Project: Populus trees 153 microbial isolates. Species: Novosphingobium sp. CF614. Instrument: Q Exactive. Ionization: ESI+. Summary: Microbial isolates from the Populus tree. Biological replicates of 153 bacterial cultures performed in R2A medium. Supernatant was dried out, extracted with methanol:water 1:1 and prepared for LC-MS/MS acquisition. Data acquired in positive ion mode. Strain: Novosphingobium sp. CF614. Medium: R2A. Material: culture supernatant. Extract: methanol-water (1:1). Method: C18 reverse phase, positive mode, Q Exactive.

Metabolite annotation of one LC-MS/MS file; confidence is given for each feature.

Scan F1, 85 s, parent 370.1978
100.0755 3
116.0707 47 C5H10NO2+
117.0739 4
127.0864 3
129.1021 2
130.0860 4
141.1021 4
155.0813 3
160.0603 5 C6H10NO4+
167.1545 100 C10H19N2+
168.1576 5
173.0922 18 C7H13N2O3+ (C10H15NO3 lost)
195.1494 89 C11H19N2O+ (C6H9NO5 lost)
196.1530 9
197.0922 23 C9H13N2O3+ (C8H15NO3 lost)
198.0950 3
223.1444 95 C12H19N2O2+ (C5H9NO4 lost)
224.1478 8
254.1138 6 C11H16N3O4+ (C6H12O2 lost)
256.0812 4
273.1447 37 C12H21N2O5+ (C5H7NO lost)
274.1474 2
301.0476 4
307.1288 3
329.0429 3
351.1671 3
354.2382 4
370.1973 46 precursor
-> Ion formula probably C17H28N3O6+. Estimated probability 0.61.

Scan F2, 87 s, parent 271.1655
112.0758 100 C6H10NO+ (C7H13NO3 lost)
112.1122 2
113.0791 2
123.0553 2
174.1127 13 C8H16NO3+ (C5H7NO lost)
225.1602 14 C12H21N2O2+ (CH2O2 lost)
228.1710 3
253.1550 6 C13H21N2O3+ (H2O lost)
271.1658 67 precursor
-> Ion C13H23N2O4+, likely [M+H]+ of C13H22N2O4; structure open. Likely class: Carboxylic acids and derivatives. Estimated probability 0.98.

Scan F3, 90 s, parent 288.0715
102.0551 6 C4H8NO2+ (C7H6O6 lost)
113.0234 23 C5H5O3+ (C6H9NO5 lost)
124.0395 9 C6H6NO2+ (C5H8O6 lost)
130.0500 98 C5H8NO3+ (C6H6O5 lost)
134.0601 13 C8H8NO+ (C3H6O7 lost)
140.0343 3
148.0606 30 C5H10NO4+ (C6H4O4 lost)
150.0551 8 C8H8NO2+ (C3H6O6 lost)
152.0706 3
156.0657 69 C7H10NO3+ (C4H4O5 lost)
157.0690 3
158.0450 12 C6H8NO4+ (C5H6O4 lost)
162.0551 8 C9H8NO2+ (C2H6O6 lost)
178.0500 9 C9H8NO3+ (C2H6O5 lost)
180.0657 32 C9H10NO3+ (C2H4O5 lost)
196.0606 9 C9H10NO4+ (C2H4O4 lost)
197.1286 8
198.0764 4 C9H12NO4+ (C2H2O4 lost)
206.0450 9 C10H8NO4+ (CH6O4 lost)
224.0556 100 C10H10NO5+ (CH2O2 + H2O lost)
225.0592 6
225.1237 3
226.0712 3
242.0662 25 C10H12NO6+ (CH2O2 lost)
242.1024 10
270.0612 4 C11H12NO7+ (H2O lost)
270.0975 3
288.0717 7 precursor
-> The ion is C11H14NO8+. Likely class: Carboxylic acids and derivatives. Estimated probability 1.00.
